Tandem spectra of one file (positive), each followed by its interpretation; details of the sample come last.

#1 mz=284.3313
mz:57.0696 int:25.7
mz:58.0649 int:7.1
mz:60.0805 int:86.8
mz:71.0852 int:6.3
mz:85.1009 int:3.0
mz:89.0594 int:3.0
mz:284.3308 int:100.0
Ion C19H42N+, likely [M]+ of C19H42N; structure open. Elutes at 122 s. CE 35.
Annotated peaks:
  284.3308: C19H42N+ (precursor)
  71.0852: C5H11+
  60.0805: C3H10N+
  58.0649: C3H8N+
  57.0696: C4H9+

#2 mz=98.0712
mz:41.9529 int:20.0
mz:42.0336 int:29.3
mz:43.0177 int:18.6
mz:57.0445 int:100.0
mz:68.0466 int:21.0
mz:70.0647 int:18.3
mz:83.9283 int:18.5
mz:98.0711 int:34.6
Ion formula C4H8N3+; adduct and structure open. Elutes at 171 s. CE 35.
Annotated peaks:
  98.0711: C4H8N3+ (precursor)
  57.0445: C2H5N2+ loss of C2H3N
  42.0336: C2H4N+ loss of C2H4N2

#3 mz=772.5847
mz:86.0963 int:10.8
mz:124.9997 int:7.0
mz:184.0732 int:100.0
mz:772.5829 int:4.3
Ion C43H83NO8P+, likely [M+H]+ of C43H82NO8P; structure open. Elutes at 195 s. CE 35.
Annotated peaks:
  772.5829: C43H83NO8P+ (precursor)
  184.0732: C5H15NO4P+
  124.9997: C2H6O4P+
  86.0963: C5H12N+

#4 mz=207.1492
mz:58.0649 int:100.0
Ion C12H19N2O+, likely [M+H]+ of C12H18N2O; structure open. Elutes at 107 s. CE 35.
Annotated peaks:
  58.0649: C3H8N+ loss of C9H11NO
Chance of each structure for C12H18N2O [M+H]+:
  43% Norlidocaine, CCNCC(=O)Nc1c(C)cccc1C
  3% 2-amino-2',6'-butyroxylidide, CCC(N)C(=O)Nc1c(C)cccc1C
  54% other

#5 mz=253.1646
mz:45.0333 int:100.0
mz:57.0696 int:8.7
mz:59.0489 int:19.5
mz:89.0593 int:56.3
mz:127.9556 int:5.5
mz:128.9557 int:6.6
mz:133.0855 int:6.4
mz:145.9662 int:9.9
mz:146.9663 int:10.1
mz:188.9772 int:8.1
Ion C11H25O6+, likely [M+H]+ of C11H24O6; structure open. Elutes at 88 s. CE 35.
Annotated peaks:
  133.0855: C6H13O3+ loss of C5H12O3
  89.0593: C4H9O2+ loss of C7H16O4
  59.0489: C3H7O+ loss of C8H18O5
  57.0696: C4H9+ loss of C7H16O6
  45.0333: C2H5O+

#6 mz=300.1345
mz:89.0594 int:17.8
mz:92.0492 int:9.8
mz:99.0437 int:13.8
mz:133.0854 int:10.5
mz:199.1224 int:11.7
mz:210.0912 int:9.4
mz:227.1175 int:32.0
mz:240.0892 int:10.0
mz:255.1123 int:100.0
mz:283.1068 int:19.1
Ion formula C16H18N3O3+; adduct and structure open. Elutes at 124 s. CE 35.
Annotated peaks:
  283.1068: C16H15N2O3+ loss of NH3
  255.1123: C15H15N2O2+ loss of CH3NO
  240.0892: C14H12N2O2+•
  227.1175: C14H15N2O+ loss of C2H3NO2
  210.0912: C14H12NO+ loss of C2H6N2O2
  199.1224: C13H15N2+ loss of C3H3NO3
  99.0437: C5H7O2+
  92.0492: C6H6N+

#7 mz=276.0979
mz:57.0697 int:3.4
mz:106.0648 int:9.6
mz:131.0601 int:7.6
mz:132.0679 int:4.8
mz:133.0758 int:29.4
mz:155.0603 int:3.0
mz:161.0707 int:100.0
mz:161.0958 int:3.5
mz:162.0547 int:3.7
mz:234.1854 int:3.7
Ion formula C13H14N3O4+; adduct and structure open. Elutes at 135 s. CE 35.
Annotated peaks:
  161.0707: C9H9N2O+ loss of C4H5NO3
  133.0758: C8H9N2+ loss of C5H5NO4
  131.0601: C8H7N2+ loss of C5H7NO4
  106.0648: C7H8N+ loss of C6H6N2O4

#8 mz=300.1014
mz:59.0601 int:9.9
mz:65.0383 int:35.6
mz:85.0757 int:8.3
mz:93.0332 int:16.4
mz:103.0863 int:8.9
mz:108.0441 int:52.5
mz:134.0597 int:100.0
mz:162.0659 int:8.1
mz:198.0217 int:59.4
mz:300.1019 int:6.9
Ion C12H18N3O4S+, likely [M+H]+ of C12H17N3O4S; structure open. Elutes at 87 s. CE 35.
Annotated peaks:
  300.1019: C12H18N3O4S+ (precursor)
  198.0217: C8H8NO3S+ loss of C4H10N2O
  162.0659: C8H8N3O+ loss of C4H10O3S
  134.0597: C8H8NO+ loss of C4H10N2O3S
  108.0441: C6H6NO+ loss of C6H12N2O3S
  103.0863: C4H11N2O+ loss of C8H7NO3S
  93.0332: C6H5O+
  85.0757: C4H9N2+
  65.0383: C5H5+
  59.0601: C2H7N2+

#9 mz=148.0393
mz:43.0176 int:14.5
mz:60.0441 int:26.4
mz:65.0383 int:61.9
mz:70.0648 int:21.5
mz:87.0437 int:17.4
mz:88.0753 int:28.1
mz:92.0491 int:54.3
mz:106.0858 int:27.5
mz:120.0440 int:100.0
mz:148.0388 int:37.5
Ion formula C8H6NO2+; adduct and structure open. Elutes at 169 s. CE 35.
Annotated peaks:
  148.0388: C8H6NO2+ (precursor)
  120.0440: C7H6NO+ loss of CO
  92.0491: C6H6N+ loss of C2O2
  65.0383: C5H5+ loss of C3HNO2
  43.0176: C2H3O+ loss of C6H3NO

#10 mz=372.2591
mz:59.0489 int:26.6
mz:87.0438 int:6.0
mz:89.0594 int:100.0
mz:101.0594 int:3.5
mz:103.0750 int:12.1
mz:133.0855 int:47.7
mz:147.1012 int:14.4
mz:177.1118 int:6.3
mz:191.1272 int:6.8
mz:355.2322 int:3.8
Ion C16H38NO8+, likely [M+NH4]+ of C16H34O8; structure open. Elutes at 87 s. CE 35.
Annotated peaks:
  191.1272: C9H19O4+ loss of C7H19NO4
  177.1118: C8H17O4+ loss of C8H21NO4
  147.1012: C7H15O3+
  133.0855: C6H13O3+
  103.0750: C5H11O2+
  89.0594: C4H9O2+
  87.0438: C4H7O2+
  59.0489: C3H7O+
Chance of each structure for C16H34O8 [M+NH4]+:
  8% COCCOCCOCCOCCOCCOCCOCCOC
  6% CC(O)COC(C)COCCOCCOCCOCCOCCO (in silico)
  4% OCCCOCCOCCOCCOCCOCCOCCCO
  82% other

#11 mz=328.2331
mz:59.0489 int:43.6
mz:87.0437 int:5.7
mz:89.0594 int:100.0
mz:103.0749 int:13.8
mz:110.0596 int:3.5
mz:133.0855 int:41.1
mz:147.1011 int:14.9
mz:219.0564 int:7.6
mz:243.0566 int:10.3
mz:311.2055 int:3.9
Ion C14H34NO7+, likely [M+NH4]+ of C14H30O7; structure open. Elutes at 86 s. CE 35.
Annotated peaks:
  147.1011: C7H15O3+ loss of C7H19NO4
  133.0855: C6H13O3+ loss of C8H21NO4
  103.0749: C5H11O2+
  89.0594: C4H9O2+
  87.0437: C4H7O2+
  59.0489: C3H7O+
Chance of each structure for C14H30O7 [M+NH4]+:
  10% OCCCOCCOCCOCCOCCOCCCO
  5% OCCCOCCCOCCOCCOCCOCCO (in silico)
  4% CC(O)COC(C)COCCOCCOCCOCCO (in silico)
  81% other

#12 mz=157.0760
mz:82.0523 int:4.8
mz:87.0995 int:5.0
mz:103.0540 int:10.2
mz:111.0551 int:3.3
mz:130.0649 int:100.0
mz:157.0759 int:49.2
Ion formula C10H9N2+; adduct and structure open. Possibly formed in the source. Elutes at 114 s. CE 35.
Annotated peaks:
  157.0759: C10H9N2+ (precursor)
  130.0649: C9H8N+ loss of HCN
  103.0540: C8H7+ loss of C2H2N2

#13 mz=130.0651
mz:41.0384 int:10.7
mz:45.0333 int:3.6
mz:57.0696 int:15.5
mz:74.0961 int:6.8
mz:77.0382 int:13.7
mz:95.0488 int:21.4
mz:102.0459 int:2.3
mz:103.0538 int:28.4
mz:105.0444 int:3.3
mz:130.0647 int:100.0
Ion formula C9H8N+; adduct and structure open. Elutes at 117 s. CE 35.
Annotated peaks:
  130.0647: C9H8N+ (precursor)
  103.0538: C8H7+ loss of HCN
  77.0382: C6H5+ loss of C3H3N
  41.0384: C3H5+ loss of C6H3N

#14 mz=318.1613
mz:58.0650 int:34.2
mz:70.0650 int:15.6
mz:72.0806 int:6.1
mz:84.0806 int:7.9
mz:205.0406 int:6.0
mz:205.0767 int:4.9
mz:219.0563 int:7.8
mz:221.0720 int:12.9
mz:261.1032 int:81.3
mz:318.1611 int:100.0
Ion formula C17H21FN3O2+; adduct and structure open. Possibly formed in the source. Elutes at 140 s. CE 35.
Annotated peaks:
  318.1611: C17H21FN3O2+ (precursor)
  261.1032: C14H14FN2O2+ loss of C3H7N
  221.0720: C11H10FN2O2+ loss of C6H11N
  219.0563: C11H8FN2O2+ loss of C6H13N
  205.0767: C11H10FN2O+ loss of C6H11NO
  205.0406: C10H6FN2O2+ loss of C7H15N
  84.0806: C5H10N+
  72.0806: C4H10N+
  70.0650: C4H8N+
  58.0650: C3H8N+

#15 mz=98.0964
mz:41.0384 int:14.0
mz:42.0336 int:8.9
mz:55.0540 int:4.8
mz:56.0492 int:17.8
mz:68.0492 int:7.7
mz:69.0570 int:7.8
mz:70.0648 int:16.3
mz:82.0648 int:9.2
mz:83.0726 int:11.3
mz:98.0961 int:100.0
Ion formula C6H12N+; adduct and structure open. Possibly formed in the source. Elutes at 89 s. CE 35.
Annotated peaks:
  98.0961: C6H12N+ (precursor)
  82.0648: C5H8N+ loss of CH4
  70.0648: C4H8N+ loss of C2H4
  68.0492: C4H6N+ loss of C2H6
  56.0492: C3H6N+ loss of C3H6
  55.0540: C4H7+ loss of C2H5N
  42.0336: C2H4N+ loss of C4H8
  41.0384: C3H5+ loss of C3H7N

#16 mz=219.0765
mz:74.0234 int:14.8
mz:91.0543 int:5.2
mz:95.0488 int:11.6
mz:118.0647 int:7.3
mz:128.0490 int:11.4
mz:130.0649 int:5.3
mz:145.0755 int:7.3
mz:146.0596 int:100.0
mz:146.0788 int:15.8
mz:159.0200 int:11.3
Ion C11H11N2O3+, likely [M+H]+ of C11H10N2O3; structure open. Elutes at 93 s. CE 35.
Annotated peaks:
  146.0596: C9H8NO+ loss of C2H3NO2
  145.0755: C9H9N2+ loss of C2H2O3
  130.0649: C9H8N+ loss of C2H3NO3
  128.0490: C9H6N+ loss of C2H5NO3
  118.0647: C8H8N+ loss of C3H3NO3
  95.0488: C6H7O+ loss of C5H4N2O2
  91.0543: C7H7+ loss of C4H4N2O3
  74.0234: C2H4NO2+ loss of C9H7NO
Chance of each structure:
  17% 3'-aminospiro[1H-indole-3,5'-oxolane]-2,2'-dione, NC1CC2(OC1=O)C(=O)Nc1ccccc12 as [M+H]+
  9% 2-amino-3-(2-oxoindol-3-yl)propanoic acid, NC(CC1=c2ccccc2=NC1=O)C(=O)O as [M+H]+
  8% 3-(3-hydroxy-2-oxo-2,3-dihydro-1H-indol-3-yl)-alanine, NC(CC1(O)C(=O)Nc2ccccc21)C(=O)O as [M+H-H2O]+
  8% 2,3,4,9-tetrahydrooxazino[6,5-b]indole-3-carboxylic acid, O=C(O)C1Cc2c([nH]c3ccccc23)ON1 as [M+H]+
  58% other

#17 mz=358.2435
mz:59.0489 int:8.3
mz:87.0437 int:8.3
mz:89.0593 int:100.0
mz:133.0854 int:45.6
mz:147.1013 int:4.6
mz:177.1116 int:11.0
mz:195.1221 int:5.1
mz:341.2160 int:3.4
Ion C15H36NO8+, likely [M+NH4]+ of C15H32O8; structure open. Elutes at 92 s. CE 35.
Annotated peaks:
  195.1221: C8H19O5+ loss of C7H17NO3
  177.1116: C8H17O4+ loss of C7H19NO4
  147.1013: C7H15O3+
  133.0854: C6H13O3+
  89.0593: C4H9O2+
  87.0437: C4H7O2+
  59.0489: C3H7O+
Chance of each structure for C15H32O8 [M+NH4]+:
  30% COCCOCCOCCOCCOCCOCCOCCO
  19% OCCCOCCOCCOCCOCCOCCOCCO
  17% CC(O)COCCOCCOCCOCCOCCOCCO
  3% CC(CO)OCCOCCOCCOCCOCCOCCO (in silico)
  31% other

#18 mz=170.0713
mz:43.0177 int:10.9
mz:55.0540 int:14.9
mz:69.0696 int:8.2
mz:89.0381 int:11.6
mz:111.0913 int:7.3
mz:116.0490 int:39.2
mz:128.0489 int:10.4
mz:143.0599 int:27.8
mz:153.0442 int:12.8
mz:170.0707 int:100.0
Ion C10H8N3+, likely [M+H]+ of C10H7N3; structure open. Elutes at 147 s. CE 35.
Annotated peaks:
  170.0707: C10H8N3+ (precursor)
  143.0599: C9H7N2+ loss of HCN
  128.0489: C9H6N+ loss of CH2N2
  116.0490: C8H6N+ loss of C2H2N2
  89.0381: C7H5+ loss of C3H3N3
Chance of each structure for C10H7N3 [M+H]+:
  10% 4H-pyrrolo[2,3-b]indol-2-imine, N=C1C=c2c([nH]c3ccccc23)=N1
  90% other

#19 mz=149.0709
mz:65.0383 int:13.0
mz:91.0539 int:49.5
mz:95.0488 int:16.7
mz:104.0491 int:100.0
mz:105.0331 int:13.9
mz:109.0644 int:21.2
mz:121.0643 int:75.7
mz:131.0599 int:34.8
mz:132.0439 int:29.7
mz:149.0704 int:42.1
Ion formula C8H9N2O+; adduct and structure open. Elutes at 180 s. CE 35.
Annotated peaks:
  149.0704: C8H9N2O+ (precursor)
  132.0439: C8H6NO+ loss of NH3
  131.0599: C8H7N2+ loss of H2O
  109.0644: C7H9O+ loss of CN2
  105.0331: C7H5O+ loss of CH4N2
  104.0491: C7H6N+ loss of CH3NO
  95.0488: C6H7O+ loss of C2H2N2
  91.0539: C7H7+ loss of CH2N2O
  65.0383: C5H5+ loss of C3H4N2O

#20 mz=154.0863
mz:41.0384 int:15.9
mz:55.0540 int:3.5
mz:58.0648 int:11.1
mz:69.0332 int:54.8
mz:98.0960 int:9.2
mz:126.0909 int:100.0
Ion formula C8H12NO2+; adduct and structure open. Likely class: Carboxylic acids and derivatives. Elutes at 89 s. CE 35.
Annotated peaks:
  126.0909: C7H12NO+ loss of CO
  98.0960: C6H12N+ loss of C2O2
  69.0332: C4H5O+ loss of C4H7NO
  58.0648: C3H8N+ loss of C5H4O2
  41.0384: C3H5+ loss of C5H7NO2

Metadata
Organism or sample type: Homo sapiens
Instrument: Thermo Orbitrap Fusion Lumos Tribrid
Time: day 28 after CAR T infusion
Treatment: CD19 CAR T cell therapy
Material: bone marrow serum
Clinical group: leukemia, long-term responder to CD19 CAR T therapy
Method: HILIC positive
This injection: outcome: Long-term responders
Project: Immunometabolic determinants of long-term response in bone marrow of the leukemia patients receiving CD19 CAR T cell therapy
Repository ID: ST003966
